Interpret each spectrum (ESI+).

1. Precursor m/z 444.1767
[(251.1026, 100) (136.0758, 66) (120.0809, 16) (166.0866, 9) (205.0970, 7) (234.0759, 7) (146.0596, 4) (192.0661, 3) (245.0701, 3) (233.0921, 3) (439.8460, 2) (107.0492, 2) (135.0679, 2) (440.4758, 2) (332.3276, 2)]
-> Ion C22H26N3O7+, likely [M+H]+ of C22H25N3O7; structure open. CE 40.
Assigned peaks: 251.1026 C12H15N2O4+ | 234.0759 C12H12NO4+ | 205.0970 C11H13N2O2+ | 166.0866 C9H12NO2+ | 146.0596 C9H8NO+ | 136.0758 C8H10NO+ | 120.0809 C8H10N+
Ranked candidates for C22H25N3O7 [M+H]+: Asp-Tyr-Phe, NC(CC(=O)O)C(=O)NC(Cc1ccc(O)cc1)C(=O)NC(Cc1ccccc1)C(=O)O 0.48 | Tyr-Asp-Phe, NC(Cc1ccc(O)cc1)C(=O)NC(CC(=O)O)C(=O)NC(Cc1ccccc1)C(=O)O 0.10 | other 0.42

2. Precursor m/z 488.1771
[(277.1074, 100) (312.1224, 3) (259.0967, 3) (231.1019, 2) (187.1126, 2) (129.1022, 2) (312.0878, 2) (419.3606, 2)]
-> Ion C21H30NO12+, likely [M+NH4]+ of C21H26O12; structure open. CE 20.
Assigned peaks: 277.1074 C15H17O5+

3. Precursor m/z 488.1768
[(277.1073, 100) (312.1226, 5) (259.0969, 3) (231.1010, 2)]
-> Ion C21H30NO12+, likely [M+NH4]+ of C21H26O12; structure open. CE 20.
Assigned peaks: 312.1226 C18H18NO4+ | 277.1073 C15H17O5+

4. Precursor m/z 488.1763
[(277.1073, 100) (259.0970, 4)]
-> Ion C21H30NO12+, likely [M+NH4]+ of C21H26O12; structure open. CE 20.
Assigned peaks: 277.1073 C15H17O5+

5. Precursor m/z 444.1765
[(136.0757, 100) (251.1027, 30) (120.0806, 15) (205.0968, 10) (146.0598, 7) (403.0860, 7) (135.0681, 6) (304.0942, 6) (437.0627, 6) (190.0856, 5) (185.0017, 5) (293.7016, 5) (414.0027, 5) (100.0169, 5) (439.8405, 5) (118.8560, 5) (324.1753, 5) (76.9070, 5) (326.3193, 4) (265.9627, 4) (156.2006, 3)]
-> Ion C22H26N3O7+, likely [M+H]+ of C22H25N3O7; structure open. CE 40.
Assigned peaks: 304.0942 C14H14N3O5+ | 251.1027 C12H15N2O4+ | 205.0968 C11H13N2O2+ | 190.0856 C11H12NO2+ | 146.0598 C9H8NO+ | 136.0757 C8H10NO+ | 120.0806 C8H10N+
Ranked candidates for C22H25N3O7 [M+H]+: Asp-Tyr-Phe, NC(CC(=O)O)C(=O)NC(Cc1ccc(O)cc1)C(=O)NC(Cc1ccccc1)C(=O)O 0.48 | Tyr-Asp-Phe, NC(Cc1ccc(O)cc1)C(=O)NC(CC(=O)O)C(=O)NC(Cc1ccccc1)C(=O)O 0.10 | other 0.42

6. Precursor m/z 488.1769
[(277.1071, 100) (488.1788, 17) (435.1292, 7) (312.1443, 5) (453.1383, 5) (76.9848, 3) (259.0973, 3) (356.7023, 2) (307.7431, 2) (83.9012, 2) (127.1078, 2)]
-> Ion C21H30NO12+, likely [M+NH4]+ of C21H26O12; structure open. CE 10.
Assigned peaks: 488.1788 C21H30NO12+ precursor | 435.1292 C21H23O10+ | 312.1443 C15H22NO6+ | 277.1071 C15H17O5+

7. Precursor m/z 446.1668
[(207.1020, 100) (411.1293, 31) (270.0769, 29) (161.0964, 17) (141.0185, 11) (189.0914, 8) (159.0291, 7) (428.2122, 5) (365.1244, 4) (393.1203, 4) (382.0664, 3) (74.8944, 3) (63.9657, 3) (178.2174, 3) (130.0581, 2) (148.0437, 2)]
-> Ion C19H28NO11+, likely [M+NH4]+ of C19H24O11; structure open. CE 25.
Assigned peaks: 411.1293 C19H23O10+ | 365.1244 C18H21O8+ | 207.1020 C12H15O3+ | 189.0914 C12H13O2+ | 161.0964 C11H13O+ | 159.0291 C6H7O5+ | 141.0185 C6H5O4+

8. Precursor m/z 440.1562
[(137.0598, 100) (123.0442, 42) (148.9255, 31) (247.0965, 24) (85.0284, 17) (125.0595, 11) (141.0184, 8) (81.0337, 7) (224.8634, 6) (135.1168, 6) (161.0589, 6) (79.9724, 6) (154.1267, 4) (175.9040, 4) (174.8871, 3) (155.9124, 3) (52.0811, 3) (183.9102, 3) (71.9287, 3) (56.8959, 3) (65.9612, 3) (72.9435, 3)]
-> Ion C20H26NO10+, likely [M+NH4]+ of C20H22O10; structure open. CE 60.
Assigned peaks: 247.0965 C14H15O4+ | 141.0184 C6H5O4+ | 137.0598 C8H9O2+ | 135.1168 C10H15+ | 125.0595 C7H9O2+ | 123.0442 C7H7O2+ | 85.0284 C4H5O2+ | 81.0337 C5H5O+

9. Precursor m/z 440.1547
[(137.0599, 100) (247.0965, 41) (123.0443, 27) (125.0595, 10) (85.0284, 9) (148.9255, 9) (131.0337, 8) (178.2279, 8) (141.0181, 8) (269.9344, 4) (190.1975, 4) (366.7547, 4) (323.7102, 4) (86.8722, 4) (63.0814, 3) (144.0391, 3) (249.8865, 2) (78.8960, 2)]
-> Ion C20H26NO10+, likely [M+NH4]+ of C20H22O10; structure open. CE 40.
Assigned peaks: 247.0965 C14H15O4+ | 141.0181 C6H5O4+ | 137.0599 C8H9O2+ | 131.0337 C5H7O4+ | 125.0595 C7H9O2+ | 123.0443 C7H7O2+ | 85.0284 C4H5O2+

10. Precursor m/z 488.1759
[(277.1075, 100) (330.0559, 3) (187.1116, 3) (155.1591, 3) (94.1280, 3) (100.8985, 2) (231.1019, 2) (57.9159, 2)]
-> Ion C21H30NO12+, likely [M+NH4]+ of C21H26O12; structure open. CE 20.
Assigned peaks: 277.1075 C15H17O5+

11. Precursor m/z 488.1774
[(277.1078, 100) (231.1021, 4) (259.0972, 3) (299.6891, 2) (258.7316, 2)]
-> Ion C21H30NO12+, likely [M+NH4]+ of C21H26O12; structure open. CE 20.
Assigned peaks: 277.1078 C15H17O5+

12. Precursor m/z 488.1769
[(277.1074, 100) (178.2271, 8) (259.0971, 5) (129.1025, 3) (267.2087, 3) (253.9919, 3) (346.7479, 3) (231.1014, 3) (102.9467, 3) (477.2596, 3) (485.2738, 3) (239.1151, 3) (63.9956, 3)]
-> Ion C21H30NO12+, likely [M+NH4]+ of C21H26O12; structure open. CE 20.
Assigned peaks: 277.1074 C15H17O5+ | 259.0971 C15H15O4+

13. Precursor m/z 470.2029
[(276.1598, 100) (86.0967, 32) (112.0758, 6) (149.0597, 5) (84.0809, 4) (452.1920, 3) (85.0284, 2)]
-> The ion is C22H32NO10+. CE 40.
Assigned peaks: 276.1598 C16H22NO3+ | 149.0597 C9H9O2+ | 112.0758 C6H10NO+ | 86.0967 C5H12N+

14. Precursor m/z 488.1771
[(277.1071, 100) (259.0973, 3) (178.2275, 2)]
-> Ion C21H30NO12+, likely [M+NH4]+ of C21H26O12; structure open. CE 20.
Assigned peaks: 277.1071 C15H17O5+

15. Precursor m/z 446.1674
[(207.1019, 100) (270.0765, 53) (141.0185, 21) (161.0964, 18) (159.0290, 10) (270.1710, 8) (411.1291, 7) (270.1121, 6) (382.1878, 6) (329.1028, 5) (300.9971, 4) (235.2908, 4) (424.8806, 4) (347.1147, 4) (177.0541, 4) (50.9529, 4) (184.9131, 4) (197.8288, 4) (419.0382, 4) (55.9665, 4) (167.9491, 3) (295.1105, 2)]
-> Ion C19H28NO11+, likely [M+NH4]+ of C19H24O11; structure open. CE 25.
Assigned peaks: 411.1291 C19H23O10+ | 329.1028 C18H17O6+ | 270.1710 C14H24NO4+ | 270.1121 C16H16NO3+ | 207.1019 C12H15O3+ | 161.0964 C11H13O+ | 159.0290 C6H7O5+ | 141.0185 C6H5O4+

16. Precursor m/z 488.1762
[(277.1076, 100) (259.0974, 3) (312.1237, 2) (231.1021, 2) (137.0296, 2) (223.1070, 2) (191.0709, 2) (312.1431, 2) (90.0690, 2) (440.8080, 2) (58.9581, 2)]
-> Ion C21H30NO12+, likely [M+NH4]+ of C21H26O12; structure open. CE 20.
Assigned peaks: 277.1076 C15H17O5+

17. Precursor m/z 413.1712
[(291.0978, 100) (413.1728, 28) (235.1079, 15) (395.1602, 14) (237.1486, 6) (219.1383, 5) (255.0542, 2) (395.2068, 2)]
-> Ion C22H25N2O6+, likely [M+H]+ of C22H24N2O6; structure open. Class: Carboxylic acids and derivatives. CE 15.
Assigned peaks: 413.1728 C22H25N2O6+ precursor | 395.1602 C22H23N2O5+ | 291.0978 C14H15N2O5+ | 237.1486 C14H21O3+ | 235.1079 C12H15N2O3+ | 219.1383 C14H19O2+
Ranked candidates for C22H24N2O6 [M+H]+: O=C(O)CN1C(=O)C(NC(CC(O)c2ccccc2)C(=O)O)CCc2ccccc21 (in silico) 0.17 | other 0.83

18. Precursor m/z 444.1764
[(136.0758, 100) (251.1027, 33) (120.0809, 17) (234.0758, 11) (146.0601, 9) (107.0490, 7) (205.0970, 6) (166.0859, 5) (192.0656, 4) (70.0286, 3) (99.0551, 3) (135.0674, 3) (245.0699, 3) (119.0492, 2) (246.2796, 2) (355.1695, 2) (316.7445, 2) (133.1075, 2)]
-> Ion C22H26N3O7+, likely [M+H]+ of C22H25N3O7; structure open. CE 50.
Assigned peaks: 251.1027 C12H15N2O4+ | 234.0758 C12H12NO4+ | 205.0970 C11H13N2O2+ | 192.0656 C10H10NO3+ | 166.0859 C9H12NO2+ | 146.0601 C9H8NO+ | 136.0758 C8H10NO+ | 120.0809 C8H10N+ | 107.0490 C7H7O+
Ranked candidates for C22H25N3O7 [M+H]+: Asp-Tyr-Phe, NC(CC(=O)O)C(=O)NC(Cc1ccc(O)cc1)C(=O)NC(Cc1ccccc1)C(=O)O 0.48 | Tyr-Asp-Phe, NC(Cc1ccc(O)cc1)C(=O)NC(CC(=O)O)C(=O)NC(Cc1ccccc1)C(=O)O 0.10 | other 0.42

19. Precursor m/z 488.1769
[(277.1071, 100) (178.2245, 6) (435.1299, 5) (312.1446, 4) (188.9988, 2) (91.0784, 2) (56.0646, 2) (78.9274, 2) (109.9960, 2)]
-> Ion C21H30NO12+, likely [M+NH4]+ of C21H26O12; structure open. CE 15.
Assigned peaks: 435.1299 C21H23O10+ | 277.1071 C15H17O5+

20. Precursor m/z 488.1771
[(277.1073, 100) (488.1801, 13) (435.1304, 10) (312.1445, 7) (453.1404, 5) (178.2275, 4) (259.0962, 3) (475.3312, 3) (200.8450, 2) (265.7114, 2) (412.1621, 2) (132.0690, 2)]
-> Ion C21H30NO12+, likely [M+NH4]+ of C21H26O12; structure open. CE 10.
Assigned peaks: 488.1801 C21H30NO12+ precursor | 453.1404 C21H25O11+ | 435.1304 C21H23O10+ | 312.1445 C15H22NO6+ | 277.1073 C15H17O5+

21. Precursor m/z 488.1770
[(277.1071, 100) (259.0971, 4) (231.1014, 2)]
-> Ion C21H30NO12+, likely [M+NH4]+ of C21H26O12; structure open. CE 20.
Assigned peaks: 277.1071 C15H17O5+

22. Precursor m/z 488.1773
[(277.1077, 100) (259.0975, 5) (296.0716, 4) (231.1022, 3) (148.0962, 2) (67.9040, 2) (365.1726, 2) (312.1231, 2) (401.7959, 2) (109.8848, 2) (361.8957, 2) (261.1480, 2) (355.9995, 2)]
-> Ion C21H30NO12+, likely [M+NH4]+ of C21H26O12; structure open. CE 20.
Assigned peaks: 277.1077 C15H17O5+ | 259.0975 C15H15O4+

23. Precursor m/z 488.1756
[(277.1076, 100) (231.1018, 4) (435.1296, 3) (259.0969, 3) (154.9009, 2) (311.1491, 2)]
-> Ion C21H30NO12+, likely [M+NH4]+ of C21H26O12; structure open. CE 20.
Assigned peaks: 277.1076 C15H17O5+

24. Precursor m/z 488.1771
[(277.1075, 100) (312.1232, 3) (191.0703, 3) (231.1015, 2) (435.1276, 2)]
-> Ion C21H30NO12+, likely [M+NH4]+ of C21H26O12; structure open. CE 20.
Assigned peaks: 277.1075 C15H17O5+

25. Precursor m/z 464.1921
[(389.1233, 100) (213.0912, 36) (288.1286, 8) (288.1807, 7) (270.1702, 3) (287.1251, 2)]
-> The ion is best explained as C23H30NO9+. CE 20.
Assigned peaks: 389.1233 C20H21O8+ | 288.1286 C9H22NO9+ | 213.0912 C14H13O2+

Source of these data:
Organism listed for the study: Homo sapiens
Data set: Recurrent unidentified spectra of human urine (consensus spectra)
